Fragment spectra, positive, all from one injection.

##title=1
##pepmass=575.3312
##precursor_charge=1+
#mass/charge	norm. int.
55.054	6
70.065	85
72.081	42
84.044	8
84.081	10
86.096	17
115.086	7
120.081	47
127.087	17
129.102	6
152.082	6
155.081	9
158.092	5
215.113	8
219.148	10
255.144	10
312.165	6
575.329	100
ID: C27H43N8O6+; most likely C27H42N8O6 as [M+H]+. No structure assigned. It comes off at 3.3 min.
Assigned peaks: 575.329 C27H43N8O6+ precursor; 255.144 C9H17N7O2+•; 215.113 C8H15N4O3+; 158.092 C6H12N3O2+; 155.081 C7H11N2O2+; 152.082 C7H10N3O+; 129.102 C6H13N2O+; 127.087 C6H11N2O+; 120.081 C8H10N+; 115.086 C5H11N2O+; 86.096 C5H12N+; 84.081 C5H10N+; 84.044 C4H6NO+; 72.081 C4H10N+; 70.065 C4H8N+; 55.054 C4H7+

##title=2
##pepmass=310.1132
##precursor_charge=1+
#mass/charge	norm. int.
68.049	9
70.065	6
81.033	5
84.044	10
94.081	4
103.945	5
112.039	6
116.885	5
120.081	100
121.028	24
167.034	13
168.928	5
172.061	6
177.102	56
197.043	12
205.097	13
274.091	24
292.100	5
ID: C11H20NO9+; most likely C11H19NO9 as [M+H]+. No structure assigned. It comes off at 2.1 min.
Assigned peaks: 274.091 C11H16NO7+; 197.043 C9H9O5+; 172.061 C7H10NO4+; 167.034 C8H7O4+; 121.028 C7H5O2+; 120.081 C8H10N+; 112.039 C5H6NO2+; 84.044 C4H6NO+; 81.033 C5H5O+; 70.065 C4H8N+; 68.049 C4H6N+
Ranked candidates for C11H19NO9 [M+H]+: Aceneuramic acid, CC(=O)NC(C(O)CC(=O)C(=O)O)C(O)C(O)C(O)CO (0.26); N-acetylneuraminate, CC(=O)NC1C(O)CC(O)(C(=O)O)OC1C(O)C(O)CO (0.23); CC(=O)NC(O)(CC(=O)C(=O)O)CC(O)C(O)C(O)CO (0.04); CC(=O)NC(C(O)C(O)CO)C1OC(O)(C(=O)O)CC1O (0.04); CC(=O)NC1C(C(=O)O)OC(C(O)C(O)CO)C(O)C1O (0.04); other (0.39)

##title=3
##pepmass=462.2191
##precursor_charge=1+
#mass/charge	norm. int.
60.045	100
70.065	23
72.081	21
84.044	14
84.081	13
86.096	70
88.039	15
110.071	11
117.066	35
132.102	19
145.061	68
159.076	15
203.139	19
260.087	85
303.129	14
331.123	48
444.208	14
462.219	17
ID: C18H32N5O9+; most likely C18H31N5O9 as [M+H]+. No structure assigned. Class: Carboxylic acids and derivatives. It comes off at 3.2 min.
Assigned peaks: 462.219 C18H32N5O9+ precursor; 444.208 C18H30N5O8+; 303.129 C11H19N4O6+; 260.087 C9H14N3O6+; 203.139 C9H19N2O3+; 159.076 C6H11N2O3+; 145.061 C5H9N2O3+; 132.102 C6H14NO2+; 117.066 C4H9N2O2+; 110.071 C5H8N3+; 88.039 C3H6NO2+; 86.096 C5H12N+; 84.081 C5H10N+; 84.044 C4H6NO+; 72.081 C4H10N+; 70.065 C4H8N+; 60.045 C2H6NO+

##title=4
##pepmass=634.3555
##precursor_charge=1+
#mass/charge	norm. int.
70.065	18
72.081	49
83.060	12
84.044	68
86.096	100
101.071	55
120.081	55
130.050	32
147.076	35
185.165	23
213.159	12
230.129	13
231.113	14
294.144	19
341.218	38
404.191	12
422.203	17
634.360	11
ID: C30H48N7O8+; most likely C30H47N7O8 as [M+H]+. No structure assigned. It comes off at 3.8 min.
Assigned peaks: 634.360 C30H48N7O8+ precursor; 422.203 C19H28N5O6+; 404.191 C16H28N4O8+•; 294.144 C14H20N3O4+; 231.113 C13H15N2O2+; 230.129 C13H16N3O+; 213.159 C11H21N2O2+; 185.165 C10H21N2O+; 147.076 C5H11N2O3+; 130.050 C5H8NO3+; 120.081 C8H10N+; 101.071 C4H9N2O+; 86.096 C5H12N+; 84.044 C4H6NO+; 83.060 C4H7N2+; 72.081 C4H10N+; 70.065 C4H8N+
Ranked candidates for C30H47N7O8 [M+H]+: CCC(C)C(N)C(=O)NC(C(=O)NC(CCC(N)=O)C(=O)NC(Cc1ccccc1)C(=O)NC(CCC(N)=O)C(=O)O)C(C)C (in silico) (0.21); other (0.79)

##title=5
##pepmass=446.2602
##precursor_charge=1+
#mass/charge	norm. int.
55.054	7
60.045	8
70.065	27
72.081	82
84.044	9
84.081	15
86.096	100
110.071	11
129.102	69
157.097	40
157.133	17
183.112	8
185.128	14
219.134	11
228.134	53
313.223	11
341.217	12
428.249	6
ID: C19H36N5O7+; most likely C19H35N5O7 as [M+H]+. No structure assigned. It comes off at 3.5 min.
Assigned peaks: 428.249 C19H34N5O6+; 341.217 C16H29N4O4+; 313.223 C15H29N4O3+; 228.134 C10H18N3O3+; 219.134 C9H19N2O4+; 185.128 C9H17N2O2+; 183.112 C9H15N2O2+; 157.133 C8H17N2O+; 157.097 C7H13N2O2+; 129.102 C6H13N2O+; 110.071 C5H8N3+; 86.096 C5H12N+; 84.081 C5H10N+; 84.044 C4H6NO+; 72.081 C4H10N+; 70.065 C4H8N+; 60.045 C2H6NO+; 55.054 C4H7+

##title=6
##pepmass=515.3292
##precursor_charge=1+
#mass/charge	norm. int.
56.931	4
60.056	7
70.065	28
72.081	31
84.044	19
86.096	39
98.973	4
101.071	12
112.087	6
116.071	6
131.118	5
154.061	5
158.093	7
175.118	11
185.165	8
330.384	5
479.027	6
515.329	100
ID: C22H43N8O6+; most likely C22H42N8O6 as [M+H]+. No structure assigned. It comes off at 1.3 min.
Assigned peaks: 515.329 C22H43N8O6+ precursor; 185.165 C10H21N2O+; 175.118 C6H15N4O2+; 154.061 C6H8N3O2+; 131.118 C6H15N2O+; 116.071 C5H10NO2+; 112.087 C5H10N3+; 101.071 C4H9N2O+; 86.096 C5H12N+; 84.044 C4H6NO+; 72.081 C4H10N+; 70.065 C4H8N+

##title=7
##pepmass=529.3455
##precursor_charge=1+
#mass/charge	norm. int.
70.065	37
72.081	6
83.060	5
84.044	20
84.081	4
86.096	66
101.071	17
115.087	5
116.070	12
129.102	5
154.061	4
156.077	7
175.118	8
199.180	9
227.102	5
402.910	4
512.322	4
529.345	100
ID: C23H45N8O6+; most likely C23H44N8O6 as [M+H]+. No structure assigned. It comes off at 3.0 min.
Assigned peaks: 529.345 C23H45N8O6+ precursor; 227.102 C10H15N2O4+; 199.180 C11H23N2O+; 175.118 C6H15N4O2+; 156.077 C6H10N3O2+; 154.061 C6H8N3O2+; 129.102 C6H13N2O+; 116.070 C5H10NO2+; 115.087 C5H11N2O+; 101.071 C4H9N2O+; 86.096 C5H12N+; 84.081 C5H10N+; 84.044 C4H6NO+; 83.060 C4H7N2+; 72.081 C4H10N+; 70.065 C4H8N+

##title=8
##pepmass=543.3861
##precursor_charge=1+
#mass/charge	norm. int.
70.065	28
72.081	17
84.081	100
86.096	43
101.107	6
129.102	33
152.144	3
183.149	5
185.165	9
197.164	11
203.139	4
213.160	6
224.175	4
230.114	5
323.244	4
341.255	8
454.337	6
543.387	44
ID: C26H51N6O6+; most likely C26H50N6O6 as [M+H]+. No structure assigned. It comes off at 3.7 min.
Assigned peaks: 543.387 C26H51N6O6+ precursor; 454.337 C23H44N5O4+; 341.255 C17H33N4O3+; 323.244 C17H31N4O2+; 230.114 C9H16N3O4+; 213.160 C11H21N2O2+; 203.139 C9H19N2O3+; 197.164 C11H21N2O+; 185.165 C10H21N2O+; 183.149 C10H19N2O+; 129.102 C6H13N2O+; 101.107 C5H13N2+; 86.096 C5H12N+; 84.081 C5H10N+; 72.081 C4H10N+; 70.065 C4H8N+

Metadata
Sample origin: Mus musculus
Mass spectrometer: Q Exactive
Preparation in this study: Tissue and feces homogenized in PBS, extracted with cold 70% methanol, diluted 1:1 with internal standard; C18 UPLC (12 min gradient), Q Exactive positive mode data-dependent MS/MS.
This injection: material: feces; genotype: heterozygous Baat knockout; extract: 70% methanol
Data set: BAAT knockout mouse metabolome
